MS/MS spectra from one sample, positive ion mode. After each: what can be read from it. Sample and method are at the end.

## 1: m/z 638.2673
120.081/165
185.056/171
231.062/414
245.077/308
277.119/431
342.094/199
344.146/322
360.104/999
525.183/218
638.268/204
C28H40N5O12+; most likely C28H39N5O12 as [M+H]+. No structure assigned. Likely class: Carboxylic acids and derivatives. Observed at 2.4 min.
Peak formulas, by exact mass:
- 120.081 = C8H10N+
- 185.056 = C7H9N2O4+
- 231.062 = C8H11N2O6+
- 245.077 = C9H13N2O6+
- 277.119 = C14H17N2O4+
- 342.094 = C13H16N3O8+
- 344.146 = C14H22N3O7+
- 360.104 = C13H18N3O9+
- 525.183 = C22H29N4O11+
- 638.268 = precursor

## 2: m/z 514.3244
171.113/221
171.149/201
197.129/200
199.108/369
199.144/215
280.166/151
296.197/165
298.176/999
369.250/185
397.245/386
C24H44N5O7+; most likely C24H43N5O7 as [M+H]+. No structure assigned. Likely class: Polypeptides. Observed at 2.4 min.
Peak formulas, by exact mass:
- 171.113 = C8H15N2O2+
- 171.149 = C9H19N2O+
- 197.129 = C10H17N2O2+
- 199.108 = C9H15N2O3+
- 199.144 = C10H19N2O2+
- 280.166 = C14H22N3O3+
- 296.197 = C15H26N3O3+
- 298.176 = C14H24N3O4+
- 369.250 = C18H33N4O4+
- 397.245 = C19H33N4O5+
Chance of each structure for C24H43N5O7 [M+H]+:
- CC(C)C(NC(=O)C(NC(=O)C(NC(=O)C1CCCN1C(=O)C(N)C(C)O)C(C)C)C(C)C)C(=O)O (in silico) 0.11
- not listed 0.89

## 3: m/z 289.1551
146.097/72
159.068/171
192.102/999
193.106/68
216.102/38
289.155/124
Ion C16H21N2O3+; neutral C16H20N2O3, RDBE 8; structure open. Observed at 2.2 min.
Peak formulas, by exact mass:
- 146.097 = C10H12N+
- 159.068 = C10H9NO+•
- 192.102 = C11H14NO2+ loss of C5H7NO
- 289.155 = precursor

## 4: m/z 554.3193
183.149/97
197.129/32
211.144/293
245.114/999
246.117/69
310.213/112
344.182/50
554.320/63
C26H44N5O8+; most likely C26H43N5O8 as [M+H]+. No structure assigned. Observed at 2.4 min.
Peak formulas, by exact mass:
- 183.149 = C10H19N2O+
- 211.144 = C11H19N2O2+
- 245.114 = C10H17N2O5+
- 310.213 = C16H28N3O3+
- 344.182 = C15H26N3O6+
- 554.320 = precursor
Chance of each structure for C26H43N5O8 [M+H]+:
- CC(C)CC(N)C(=O)N1CCCC1C(=O)NC(C(=O)N1CCCC1C(=O)NC(CCC(=O)O)C(=O)O)C(C)C (in silico) 0.09
- CCC(C)C(N)C(=O)N1CCCC1C(=O)NC(C(=O)N1CCCC1C(=O)NC(CCC(=O)O)C(=O)O)C(C)C (in silico) 0.03
- not listed 0.88

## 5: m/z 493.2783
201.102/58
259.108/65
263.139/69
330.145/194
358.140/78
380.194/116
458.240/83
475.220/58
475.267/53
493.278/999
C23H37N6O6+; most likely C23H36N6O6 as [M+H]+. No structure assigned. Observed at 2.3 min.
Peak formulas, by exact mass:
- 201.102 = C12H13N2O+
- 259.108 = C14H15N2O3+
- 263.139 = C14H19N2O3+
- 330.145 = C17H20N3O4+
- 380.194 = C17H26N5O5+
- 458.240 = C23H32N5O5+ loss of H2O + NH3
- 475.267 = C23H35N6O5+ loss of H2O
- 493.278 = precursor

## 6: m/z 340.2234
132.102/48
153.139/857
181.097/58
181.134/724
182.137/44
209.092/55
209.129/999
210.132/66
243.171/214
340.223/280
C17H30N3O4+; most likely C17H29N3O4 as [M+H]+. No structure assigned. Observed at 2.4 min.
Peak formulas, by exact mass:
- 132.102 = C6H14NO2+
- 153.139 = C9H17N2+
- 181.097 = C9H13N2O2+
- 181.134 = C10H17N2O+
- 209.092 = C10H13N2O3+
- 209.129 = C11H17N2O2+
- 243.171 = C12H23N2O3+ loss of C5H7NO
- 340.223 = precursor

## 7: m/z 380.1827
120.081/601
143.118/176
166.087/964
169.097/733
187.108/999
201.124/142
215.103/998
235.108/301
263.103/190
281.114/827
C18H26N3O6+; most likely C18H25N3O6 as [M+H]+. No structure assigned. Observed at 2.3 min.
Peak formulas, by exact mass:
- 120.081 = C8H10N+
- 143.118 = C7H15N2O+
- 166.087 = C9H12NO2+
- 169.097 = C8H13N2O2+
- 187.108 = C8H15N2O3+
- 201.124 = C9H17N2O3+
- 215.103 = C9H15N2O4+
- 235.108 = C12H15N2O3+
- 263.103 = C13H15N2O4+
- 281.114 = C13H17N2O5+ loss of C5H9NO
Chance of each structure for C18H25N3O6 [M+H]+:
- Val-Asp-Phe, CC(C)C(N)C(=O)NC(CC(=O)O)C(=O)NC(Cc1ccccc1)C(=O)O 0.43
- not listed 0.57

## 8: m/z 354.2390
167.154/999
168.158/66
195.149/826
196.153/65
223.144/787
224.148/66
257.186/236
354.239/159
C18H32N3O4+; most likely C18H31N3O4 as [M+H]+. No structure assigned. Likely class: Carboxylic acids and derivatives. Observed at 2.7 min.
Peak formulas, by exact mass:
- 167.154 = C10H19N2+
- 195.149 = C11H19N2O+
- 223.144 = C12H19N2O2+
- 257.186 = C13H25N2O3+ loss of C5H7NO
- 354.239 = precursor

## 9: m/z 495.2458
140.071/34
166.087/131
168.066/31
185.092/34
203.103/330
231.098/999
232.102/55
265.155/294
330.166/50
C23H35N4O8+; most likely C23H34N4O8 as [M+H]+. No structure assigned. Observed at 2.5 min.
Peak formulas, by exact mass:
- 166.087 = C9H12NO2+
- 203.103 = C8H15N2O4+
- 231.098 = C9H15N2O5+
- 265.155 = C14H21N2O3+
- 330.166 = C14H24N3O6+
Chance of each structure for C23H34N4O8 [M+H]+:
- CC(C)C(NC(=O)C(CCC(=O)O)NC(=O)C(N)C(C)O)C(=O)NC(Cc1ccccc1)C(=O)O (in silico) 0.17
- not listed 0.83

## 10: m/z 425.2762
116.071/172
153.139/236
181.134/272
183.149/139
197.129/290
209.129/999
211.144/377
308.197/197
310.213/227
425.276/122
C21H37N4O5+; most likely C21H36N4O5 as [M+H]+. No structure assigned. Observed at 2.6 min.
Peak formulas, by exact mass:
- 116.071 = C5H10NO2+
- 153.139 = C9H17N2+
- 181.134 = C10H17N2O+
- 183.149 = C10H19N2O+
- 197.129 = C10H17N2O2+
- 209.129 = C11H17N2O2+
- 211.144 = C11H19N2O2+
- 308.197 = C16H26N3O3+
- 310.213 = C16H28N3O3+
- 425.276 = precursor

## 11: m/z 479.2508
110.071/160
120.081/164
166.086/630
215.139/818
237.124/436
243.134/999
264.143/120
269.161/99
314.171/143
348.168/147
C23H35N4O7+; most likely C23H34N4O7 as [M+H]+. No structure assigned. Observed at 2.7 min.
Peak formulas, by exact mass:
- 110.071 = C5H8N3+
- 120.081 = C8H10N+
- 166.086 = C9H12NO2+
- 215.139 = C10H19N2O3+
- 237.124 = C12H17N2O3+
- 243.134 = C11H19N2O4+
- 269.161 = C12H21N4O3+
- 314.171 = C14H24N3O5+
- 348.168 = C18H24N2O5+•

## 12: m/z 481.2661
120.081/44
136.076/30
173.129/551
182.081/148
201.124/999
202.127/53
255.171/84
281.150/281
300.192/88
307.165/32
C23H37N4O7+; most likely C23H36N4O7 as [M+H]+. No structure assigned. Likely class: Polypeptides. Observed at 2.6 min.
Peak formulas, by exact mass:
- 120.081 = C8H10N+
- 173.129 = C8H17N2O2+
- 182.081 = C9H12NO3+
- 201.124 = C9H17N2O3+
- 255.171 = C13H23N2O3+
- 281.150 = C14H21N2O4+
- 300.192 = C14H26N3O4+
Chance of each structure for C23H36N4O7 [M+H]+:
- CCC(C)C(NC(=O)C(N)CO)C(=O)NC(C(=O)NC(Cc1ccc(O)cc1)C(=O)O)C(C)C (in silico) 0.06
- CC(C)CC(NC(=O)C(N)CO)C(=O)NC(C(=O)NC(Cc1ccc(O)cc1)C(=O)O)C(C)C (in silico) 0.04
- not listed 0.90

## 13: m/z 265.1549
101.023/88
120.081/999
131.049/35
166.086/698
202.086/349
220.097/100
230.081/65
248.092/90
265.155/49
C14H21N2O3+; most likely C14H20N2O3 as [M+H]+. No structure assigned. Likely class: Carboxylic acids and derivatives. Observed at 2.7 min.
Peak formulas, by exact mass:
- 101.023 = C4H5O3+
- 120.081 = C8H10N+
- 166.086 = C9H12NO2+ loss of C5H9NO
- 202.086 = C12H12NO2+ loss of C2H9NO
- 220.097 = C12H14NO3+ loss of C2H7N
- 265.155 = precursor
Chance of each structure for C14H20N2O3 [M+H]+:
- Valylphenylalanine, CC(C)C(N)C(=O)NC(Cc1ccccc1)C(=O)O 0.14
- 2-(5-aminopentanoylamino)-3-phenylpropanoic acid, NCCCCC(=O)NC(Cc1ccccc1)C(=O)O 0.04
- not listed 0.82

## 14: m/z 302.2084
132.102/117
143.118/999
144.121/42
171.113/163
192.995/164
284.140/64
C14H28N3O4+; most likely C14H27N3O4 as [M+H]+. No structure assigned. Observed at 2.5 min.
Peak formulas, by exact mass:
- 132.102 = C6H14NO2+
- 143.118 = C7H15N2O+
- 171.113 = C8H15N2O2+
Chance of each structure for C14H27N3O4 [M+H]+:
- Gly-Leu-Leu, CC(C)CC(NC(=O)C(CC(C)C)NC(=O)CN)C(=O)O 0.07
- Gly-Leu-Ile, CCC(C)C(NC(=O)C(CC(C)C)NC(=O)CN)C(=O)O 0.06
- CC(C)CC(N)C(=O)NCC(=O)NC(CC(C)C)C(=O)O 0.05
- not listed 0.82

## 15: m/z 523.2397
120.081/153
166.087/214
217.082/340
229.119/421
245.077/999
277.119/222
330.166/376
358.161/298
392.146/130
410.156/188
C24H35N4O9+; most likely C24H34N4O9 as [M+H]+. No structure assigned. Observed at 2.4 min.
Peak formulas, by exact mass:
- 120.081 = C8H10N+
- 166.087 = C9H12NO2+
- 217.082 = C8H13N2O5+
- 229.119 = C10H17N2O4+
- 245.077 = C9H13N2O6+
- 277.119 = C14H17N2O4+
- 330.166 = C14H24N3O6+
- 358.161 = C15H24N3O7+
- 392.146 = C18H22N3O7+
- 410.156 = C18H24N3O8+

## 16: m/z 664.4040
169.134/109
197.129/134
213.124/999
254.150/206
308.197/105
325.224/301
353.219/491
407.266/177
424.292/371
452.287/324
C32H54N7O8+; most likely C32H53N7O8 as [M+H]+. No structure assigned. Likely class: Polypeptides. Observed at 2.6 min.
Peak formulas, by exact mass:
- 169.134 = C9H17N2O+
- 197.129 = C10H17N2O2+
- 213.124 = C10H17N2O3+
- 254.150 = C12H20N3O3+
- 308.197 = C16H26N3O3+
- 325.224 = C16H29N4O3+
- 353.219 = C17H29N4O4+
- 452.287 = C22H38N5O5+

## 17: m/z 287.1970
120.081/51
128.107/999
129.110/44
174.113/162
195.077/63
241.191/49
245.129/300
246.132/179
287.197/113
C14H27N2O4+; most likely C14H26N2O4 as [M+H]+. No structure assigned. Likely class: Carboxylic acids and derivatives. Observed at 2.6 min.
Peak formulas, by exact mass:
- 120.081 = C8H10N+
- 128.107 = C7H14NO+
- 174.113 = C8H16NO3+
- 241.191 = C13H25N2O2+ loss of CH2O2
- 287.197 = precursor

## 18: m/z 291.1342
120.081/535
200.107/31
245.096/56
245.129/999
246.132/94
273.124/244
C15H19N2O4+; most likely C15H18N2O4 as [M+H]+. No structure assigned. Likely class: Carboxylic acids and derivatives. Observed at 2.3 min.
Peak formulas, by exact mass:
- 120.081 = C8H10N+
- 245.129 = C14H17N2O2+ loss of CH2O2
- 273.124 = C15H17N2O3+ loss of H2O
Chance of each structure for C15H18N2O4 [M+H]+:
- 4-[(5S)-5-benzyl-3,6-dioxopiperazin-2-yl]butanoic acid, O=C(O)CCCC1NC(=O)C(Cc2ccccc2)NC1=O 0.18
- not listed 0.82

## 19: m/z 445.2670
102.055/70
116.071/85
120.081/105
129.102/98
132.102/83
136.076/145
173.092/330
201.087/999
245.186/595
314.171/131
C20H37N4O7+; most likely C20H36N4O7 as [M+H]+. No structure assigned. Likely class: Polypeptides. Observed at 2.6 min.
Peak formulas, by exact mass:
- 102.055 = C4H8NO2+
- 116.071 = C5H10NO2+
- 120.081 = C8H10N+
- 132.102 = C6H14NO2+
- 136.076 = C8H10NO+
- 173.092 = C7H13N2O3+
- 201.087 = C8H13N2O4+
- 245.186 = C12H25N2O3+
- 314.171 = C14H24N3O5+

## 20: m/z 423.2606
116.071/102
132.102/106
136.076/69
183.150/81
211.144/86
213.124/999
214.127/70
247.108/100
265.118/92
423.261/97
C21H35N4O5+; most likely C21H34N4O5 as [M+H]+. No structure assigned. Likely class: Polypeptides. Observed at 2.2 min.
Peak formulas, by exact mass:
- 116.071 = C5H10NO2+
- 132.102 = C6H14NO2+
- 136.076 = C8H10NO+
- 183.150 = C10H19N2O+
- 211.144 = C11H19N2O2+
- 213.124 = C10H17N2O3+
- 247.108 = C13H15N2O3+
- 265.118 = C13H17N2O4+
- 423.261 = precursor

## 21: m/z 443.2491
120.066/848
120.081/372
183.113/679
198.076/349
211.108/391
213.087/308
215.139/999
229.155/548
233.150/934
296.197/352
C20H35N4O7+; most likely C20H34N4O7 as [M+H]+. No structure assigned. Observed at 2.4 min.
Peak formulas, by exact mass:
- 120.066 = C4H10NO3+
- 120.081 = C8H10N+
- 183.113 = C9H15N2O2+
- 198.076 = C9H12NO4+
- 211.108 = C10H15N2O3+
- 213.087 = C9H13N2O4+
- 215.139 = C10H19N2O3+
- 229.155 = C11H21N2O3+
- 233.150 = C10H21N2O4+
- 296.197 = C15H26N3O3+

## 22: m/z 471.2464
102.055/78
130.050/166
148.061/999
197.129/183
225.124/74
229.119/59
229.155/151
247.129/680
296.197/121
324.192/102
C21H35N4O8+; most likely C21H34N4O8 as [M+H]+. No structure assigned. Likely class: Polypeptides. Observed at 2.4 min.
Peak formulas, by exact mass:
- 102.055 = C4H8NO2+
- 130.050 = C5H8NO3+
- 148.061 = C5H10NO4+
- 197.129 = C10H17N2O2+
- 225.124 = C11H17N2O3+
- 229.119 = C10H17N2O4+
- 229.155 = C11H21N2O3+
- 247.129 = C10H19N2O5+
- 296.197 = C15H26N3O3+
- 324.192 = C16H26N3O4+

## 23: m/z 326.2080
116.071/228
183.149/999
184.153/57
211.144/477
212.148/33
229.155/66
C16H28N3O4+; most likely C16H27N3O4 as [M+H]+. No structure assigned. Observed at 2.4 min.
Peak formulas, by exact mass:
- 116.071 = C5H10NO2+
- 183.149 = C10H19N2O+
- 211.144 = C11H19N2O2+
- 229.155 = C11H21N2O3+ loss of C5H7NO
Chance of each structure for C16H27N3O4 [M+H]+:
- Pro-Ile-Pro, CCC(C)C(NC(=O)C1CCCN1)C(=O)N1CCCC1C(=O)O 0.47
- Pro-Leu-Pro, CC(C)CC(NC(=O)C1CCCN1)C(=O)N1CCCC1C(=O)O 0.14
- not listed 0.39

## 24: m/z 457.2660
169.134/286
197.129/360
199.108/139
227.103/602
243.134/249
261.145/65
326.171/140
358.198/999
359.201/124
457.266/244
C21H37N4O7+; most likely C21H36N4O7 as [M+H]+. No structure assigned. Observed at 2.6 min.
Peak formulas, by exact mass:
- 169.134 = C9H17N2O+
- 197.129 = C10H17N2O2+
- 199.108 = C9H15N2O3+
- 227.103 = C10H15N2O4+
- 243.134 = C11H19N2O4+
- 261.145 = C11H21N2O5+
- 326.171 = C15H24N3O5+
- 358.198 = C16H28N3O6+ loss of C5H9NO
- 457.266 = precursor

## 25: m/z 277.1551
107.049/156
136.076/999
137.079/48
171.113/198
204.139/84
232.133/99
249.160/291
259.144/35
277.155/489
The ion is C15H21N2O3+. Likely class: Carboxylic acids and derivatives. Observed at 2.2 min.
Peak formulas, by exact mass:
- 107.049 = C7H7O+
- 136.076 = C8H10NO+
- 171.113 = C8H15N2O2+
- 204.139 = C13H18NO+ loss of C2H3NO2
- 232.133 = C14H18NO2+ loss of CH3NO
- 249.160 = C14H21N2O2+ loss of CO
- 277.155 = precursor

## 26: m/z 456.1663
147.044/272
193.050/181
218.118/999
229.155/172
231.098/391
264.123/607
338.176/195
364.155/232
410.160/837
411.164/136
Unknown. Observed at 2.4 min.

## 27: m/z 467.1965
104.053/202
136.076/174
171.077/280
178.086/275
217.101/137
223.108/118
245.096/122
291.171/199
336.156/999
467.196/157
C21H31N4O6S+; most likely C21H30N4O6S as [M+H]+. No structure assigned. Likely class: Carboxylic acids and derivatives. Observed at 2.6 min.
Peak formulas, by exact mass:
- 104.053 = C4H10NS+
- 136.076 = C8H10NO+
- 171.077 = C7H11N2O3+
- 178.086 = C10H12NO2+
- 223.108 = C11H15N2O3+
- 291.171 = C16H23N2O3+
- 336.156 = C16H22N3O5+
- 467.196 = precursor
Chance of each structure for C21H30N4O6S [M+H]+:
- CSCCC(N)C(=O)N1CC(O)CC1C(=O)NCC(=O)NC(Cc1ccccc1)C(=O)O (in silico) 0.17
- not listed 0.83

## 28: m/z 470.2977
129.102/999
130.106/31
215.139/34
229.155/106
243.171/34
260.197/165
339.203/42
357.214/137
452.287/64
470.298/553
The ion is C22H40N5O6+. Observed at 2.5 min.
Peak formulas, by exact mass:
- 229.155 = C11H21N2O3+
- 260.197 = C12H26N3O3+
- 339.203 = C16H27N4O4+
- 357.214 = C16H29N4O5+
- 452.287 = C22H38N5O5+ loss of H2O
- 470.298 = precursor

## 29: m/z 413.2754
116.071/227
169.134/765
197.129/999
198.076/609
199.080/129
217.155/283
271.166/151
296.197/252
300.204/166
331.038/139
C20H37N4O5+; most likely C20H36N4O5 as [M+H]+. No structure assigned. Likely class: Polypeptides. Observed at 2.6 min.
Peak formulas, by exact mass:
- 116.071 = C5H10NO2+
- 169.134 = C9H17N2O+
- 197.129 = C10H17N2O2+
- 198.076 = C9H12NO4+
- 217.155 = C10H21N2O3+
- 271.166 = C13H23N2O4+
- 296.197 = C15H26N3O3+

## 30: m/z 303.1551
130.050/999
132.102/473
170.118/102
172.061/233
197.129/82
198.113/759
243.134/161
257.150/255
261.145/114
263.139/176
C13H23N2O6+; most likely C13H22N2O6 as [M+H]+. No structure assigned. Likely class: Carboxylic acids and derivatives. Observed at 2.2 min.
Peak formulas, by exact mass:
- 130.050 = C5H8NO3+
- 132.102 = C6H14NO2+
- 170.118 = C9H16NO2+
- 172.061 = C7H10NO4+
- 197.129 = C10H17N2O2+
- 198.113 = C10H16NO3+
- 243.134 = C11H19N2O4+ loss of C2H4O2
- 257.150 = C12H21N2O4+ loss of CH2O2
- 261.145 = C11H21N2O5+ loss of C2H2O
Chance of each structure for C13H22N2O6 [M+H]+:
- CC(=O)NC(CCC(=O)NC(CC(C)C)C(=O)O)C(=O)O (in silico) 0.09
- CCC(C)C(NC(=O)CCC(NC(C)=O)C(=O)O)C(=O)O (in silico) 0.04
- not listed 0.87

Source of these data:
Species: Mycobacterium sp. BK558
Acquired on: Q Exactive
Preparation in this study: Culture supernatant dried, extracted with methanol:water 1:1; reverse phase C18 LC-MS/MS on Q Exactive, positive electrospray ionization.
Sample metadata: method: C18 reverse phase, positive mode, Q Exactive; material: culture supernatant; medium: R2A; strain: Mycobacterium sp. BK558; extract: methanol-water (1:1)
Project: Populus trees 153 microbial isolates
Keywords: Populus tree, Plant-microbiome
